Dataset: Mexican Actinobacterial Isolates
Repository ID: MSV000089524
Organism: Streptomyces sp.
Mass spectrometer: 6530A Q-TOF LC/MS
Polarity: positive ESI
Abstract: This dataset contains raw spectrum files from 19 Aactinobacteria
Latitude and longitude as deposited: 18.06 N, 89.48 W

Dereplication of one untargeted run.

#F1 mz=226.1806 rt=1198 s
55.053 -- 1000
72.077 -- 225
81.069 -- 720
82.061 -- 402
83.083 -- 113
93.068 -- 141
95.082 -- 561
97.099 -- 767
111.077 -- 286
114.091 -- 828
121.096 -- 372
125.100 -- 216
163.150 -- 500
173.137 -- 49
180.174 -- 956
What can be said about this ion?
The ion is C13H24NO2+.
Fragment ions: 55.053 C4H7+; 81.069 C6H9+; 93.068 C7H9+; 97.099 C7H13+; 114.091 C6H12NO+; 163.150 C12H19+; 180.174 C12H22N+

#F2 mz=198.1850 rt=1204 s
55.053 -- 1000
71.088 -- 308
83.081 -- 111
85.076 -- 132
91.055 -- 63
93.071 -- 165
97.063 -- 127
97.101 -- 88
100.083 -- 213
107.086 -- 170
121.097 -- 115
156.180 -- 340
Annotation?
The ion is C12H24NO+.
Fragment ions: 55.053 C4H7+; 91.055 C7H7+; 93.071 C7H9+; 97.063 C6H9O+; 97.101 C7H13+; 107.086 C8H11+

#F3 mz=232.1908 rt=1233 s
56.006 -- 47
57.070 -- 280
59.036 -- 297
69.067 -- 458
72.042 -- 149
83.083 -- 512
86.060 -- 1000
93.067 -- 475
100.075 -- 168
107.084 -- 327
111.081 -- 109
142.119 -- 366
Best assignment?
The ion is C12H26NO3+.
Fragment ions: 57.070 C4H9+; 86.060 C4H8NO+; 100.075 C5H10NO+; 107.084 C8H11+; 111.081 C7H11O+

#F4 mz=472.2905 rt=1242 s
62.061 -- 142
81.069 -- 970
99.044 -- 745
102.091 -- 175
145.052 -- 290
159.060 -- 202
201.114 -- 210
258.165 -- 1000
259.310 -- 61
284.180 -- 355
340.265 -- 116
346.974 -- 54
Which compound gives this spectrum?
Unknown.

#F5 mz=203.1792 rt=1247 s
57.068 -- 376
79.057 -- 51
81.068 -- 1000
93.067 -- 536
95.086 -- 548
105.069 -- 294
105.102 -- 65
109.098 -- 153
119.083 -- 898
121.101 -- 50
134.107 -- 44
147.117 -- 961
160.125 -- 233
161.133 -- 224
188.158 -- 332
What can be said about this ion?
The ion is C15H23+.
Fragment ions: 81.068 C6H9+; 95.086 C7H11+; 105.069 C8H9+; 121.101 C9H13+; 147.117 C11H15+; 161.133 C12H17+

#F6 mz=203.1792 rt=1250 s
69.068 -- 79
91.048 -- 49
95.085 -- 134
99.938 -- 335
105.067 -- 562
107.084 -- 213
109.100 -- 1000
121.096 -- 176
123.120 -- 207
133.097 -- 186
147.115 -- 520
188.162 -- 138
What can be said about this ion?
The ion is C15H23+.
Fragment ions: 95.085 C7H11+; 107.084 C8H11+; 109.100 C8H13+; 147.115 C11H15+

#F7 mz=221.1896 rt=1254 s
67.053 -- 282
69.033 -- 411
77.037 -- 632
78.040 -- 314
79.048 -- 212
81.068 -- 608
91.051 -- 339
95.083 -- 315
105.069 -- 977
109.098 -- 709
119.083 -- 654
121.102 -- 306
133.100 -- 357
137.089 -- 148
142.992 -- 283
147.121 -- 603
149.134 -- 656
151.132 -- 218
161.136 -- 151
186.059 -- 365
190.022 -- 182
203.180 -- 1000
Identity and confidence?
The ion is C15H25O+.
Fragment ions: 67.053 C5H7+; 69.033 C4H5O+; 77.037 C6H5+; 81.068 C6H9+; 105.069 C8H9+; 121.102 C9H13+; 133.100 C10H13+; 149.134 C11H17+; 203.180 C15H23+

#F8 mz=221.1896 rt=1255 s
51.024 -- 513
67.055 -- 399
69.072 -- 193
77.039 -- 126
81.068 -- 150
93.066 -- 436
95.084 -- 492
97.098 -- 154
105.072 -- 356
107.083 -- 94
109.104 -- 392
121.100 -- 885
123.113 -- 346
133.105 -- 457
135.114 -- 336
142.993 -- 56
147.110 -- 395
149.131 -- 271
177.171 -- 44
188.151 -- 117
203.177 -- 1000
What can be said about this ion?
The ion is C15H25O+.
Fragment ions: 51.024 C4H3+; 67.055 C5H7+; 77.039 C6H5+; 95.084 C7H11+; 121.100 C9H13+; 149.131 C11H17+; 203.177 C15H23+

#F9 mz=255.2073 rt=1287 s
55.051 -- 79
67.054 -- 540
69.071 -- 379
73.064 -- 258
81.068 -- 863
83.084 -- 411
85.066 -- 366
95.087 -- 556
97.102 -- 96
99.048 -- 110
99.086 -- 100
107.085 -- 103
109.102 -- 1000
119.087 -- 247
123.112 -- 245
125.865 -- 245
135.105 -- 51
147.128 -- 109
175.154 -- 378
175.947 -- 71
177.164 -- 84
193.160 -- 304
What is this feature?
Tentative composition C14H27N2O2+.
Fragment ions: 67.054 C5H7+; 69.071 C5H9+; 73.064 C4H9O+; 81.068 C6H9+; 83.084 C6H11+; 85.066 C5H9O+; 95.087 C7H11+; 97.102 C7H13+; 107.085 C8H11+; 109.102 C8H13+; 119.087 C9H11+; 177.164 C13H21+; 193.160 C13H21O+

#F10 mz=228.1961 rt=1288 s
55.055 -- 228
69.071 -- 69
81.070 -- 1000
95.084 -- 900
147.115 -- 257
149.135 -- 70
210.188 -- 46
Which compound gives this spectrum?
The ion is C13H26NO2+.
Fragment ions: 55.055 C4H7+; 69.071 C5H9+; 81.070 C6H9+; 95.084 C7H11+; 147.115 C11H15+

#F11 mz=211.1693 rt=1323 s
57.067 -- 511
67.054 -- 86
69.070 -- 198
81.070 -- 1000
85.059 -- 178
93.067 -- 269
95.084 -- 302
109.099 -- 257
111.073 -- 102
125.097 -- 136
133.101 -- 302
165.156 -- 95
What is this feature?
The ion is C13H23O2+.
Candidates for C13H22O2 [M+H]+, with the chance of each: CC(O)CC1OCC2=C1C(C)(C)CCC2, p=5%; CC1(O)CCC2C(C)(C)CCC3OC32C1, p=5%; 4,6-dimethyl-2-(6-methylcyclohex-3-en-1-yl)-1,3-dioxane, CC1CC(C)OC(C2CC=CCC2C)O1, p=5%; something else, p=85%
Fragment ions: 67.054 C5H7+; 69.070 C5H9+; 81.070 C6H9+; 95.084 C7H11+; 125.097 C8H13O+; 133.101 C10H13+

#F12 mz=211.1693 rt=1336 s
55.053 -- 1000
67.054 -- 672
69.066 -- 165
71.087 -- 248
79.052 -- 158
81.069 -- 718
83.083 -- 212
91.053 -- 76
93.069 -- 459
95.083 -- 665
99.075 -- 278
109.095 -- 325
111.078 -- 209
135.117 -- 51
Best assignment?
The ion is C13H23O2+.
Fragment ions: 55.053 C4H7+; 67.054 C5H7+; 79.052 C6H7+; 81.069 C6H9+; 91.053 C7H7+; 93.069 C7H9+; 135.117 C10H15+

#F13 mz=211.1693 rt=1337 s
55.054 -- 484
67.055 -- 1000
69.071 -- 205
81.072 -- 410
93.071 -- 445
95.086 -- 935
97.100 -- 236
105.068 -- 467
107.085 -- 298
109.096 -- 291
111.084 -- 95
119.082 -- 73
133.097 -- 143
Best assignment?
The ion is C13H23O2+.
Fragment ions: 55.054 C4H7+; 67.055 C5H7+; 69.071 C5H9+; 93.071 C7H9+; 95.086 C7H11+; 97.100 C7H13+; 105.068 C8H9+; 107.085 C8H11+

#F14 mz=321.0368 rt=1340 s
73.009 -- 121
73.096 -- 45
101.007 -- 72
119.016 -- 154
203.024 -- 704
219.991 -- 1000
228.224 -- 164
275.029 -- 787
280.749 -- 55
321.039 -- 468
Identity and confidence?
C14H13N2O3S2+; most likely C14H12N2O3S2 as [M+H]+. No structure assigned.
Candidates for C14H12N2O3S2 [M+H]+, with the chance of each: CC1(C(=O)O)CSC(c2csc(-c3ccccc3O)n2)=N1 (in silico), p=15%; something else, p=85%
Fragment ions: 101.007 C4H5OS+; 119.016 C4H7O2S+; 275.029 C13H11N2OS2+; 321.039 precursor

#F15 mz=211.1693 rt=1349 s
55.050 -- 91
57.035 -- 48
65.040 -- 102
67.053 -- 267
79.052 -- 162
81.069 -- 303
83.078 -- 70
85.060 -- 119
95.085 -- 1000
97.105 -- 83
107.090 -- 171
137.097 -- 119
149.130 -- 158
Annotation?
C13H23O2+; most likely C13H22O2 as [M+H]+. No structure assigned.
Fragment ions: 57.035 C3H5O+; 65.040 C5H5+; 67.053 C5H7+; 81.069 C6H9+; 95.085 C7H11+; 137.097 C9H13O+

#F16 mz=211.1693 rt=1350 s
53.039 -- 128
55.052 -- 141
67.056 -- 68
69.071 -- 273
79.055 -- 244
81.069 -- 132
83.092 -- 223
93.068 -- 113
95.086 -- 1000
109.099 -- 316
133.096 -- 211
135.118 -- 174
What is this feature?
The ion is C13H23O2+.
Fragment ions: 53.039 C4H5+; 55.052 C4H7+; 69.071 C5H9+; 79.055 C6H7+; 81.069 C6H9+; 95.086 C7H11+; 135.118 C10H15+

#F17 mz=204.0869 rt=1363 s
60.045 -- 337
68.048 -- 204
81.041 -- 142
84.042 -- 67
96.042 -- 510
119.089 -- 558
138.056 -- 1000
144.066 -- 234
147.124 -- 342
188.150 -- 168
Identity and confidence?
The ion is C8H14NO5+.
Candidates, with the chance of each: N-acetylglucosamine, CC(=O)NC1C(O)OC(CO)C(O)C1O as [M+H-H2O]+, p=30%; 2-Acetamidoglucal, CC(=O)NC1=COC(CO)C(O)C1O as [M+H]+, p=3%; something else, p=67%
Fragment ions: 60.045 C2H6NO+; 68.048 C4H6N+; 138.056 C7H8NO2+; 144.066 C6H10NO3+

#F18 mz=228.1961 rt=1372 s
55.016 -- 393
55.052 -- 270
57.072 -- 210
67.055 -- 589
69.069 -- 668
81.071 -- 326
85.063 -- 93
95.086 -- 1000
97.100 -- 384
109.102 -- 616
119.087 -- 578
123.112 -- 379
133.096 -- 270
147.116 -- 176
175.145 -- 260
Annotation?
The ion is C13H26NO2+.
Fragment ions: 55.016 C3H3O+; 67.055 C5H7+; 69.069 C5H9+; 81.071 C6H9+; 95.086 C7H11+; 97.100 C7H13+; 109.102 C8H13+; 119.087 C9H11+; 147.116 C11H15+

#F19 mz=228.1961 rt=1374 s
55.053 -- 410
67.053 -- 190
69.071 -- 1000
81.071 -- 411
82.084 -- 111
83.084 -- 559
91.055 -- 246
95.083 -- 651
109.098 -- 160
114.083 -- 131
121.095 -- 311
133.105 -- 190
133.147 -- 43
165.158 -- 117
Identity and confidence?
The ion is C13H26NO2+.
Fragment ions: 55.053 C4H7+; 67.053 C5H7+; 69.071 C5H9+; 81.071 C6H9+; 83.084 C6H11+; 91.055 C7H7+; 95.083 C7H11+

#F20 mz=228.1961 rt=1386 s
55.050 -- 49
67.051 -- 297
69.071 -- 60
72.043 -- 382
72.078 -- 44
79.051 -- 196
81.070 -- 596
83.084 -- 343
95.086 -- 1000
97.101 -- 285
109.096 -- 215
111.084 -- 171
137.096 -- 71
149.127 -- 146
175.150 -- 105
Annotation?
The ion is C13H26NO2+.
Fragment ions: 69.071 C5H9+; 72.043 C3H6NO+; 81.070 C6H9+; 83.084 C6H11+; 95.086 C7H11+; 97.101 C7H13+
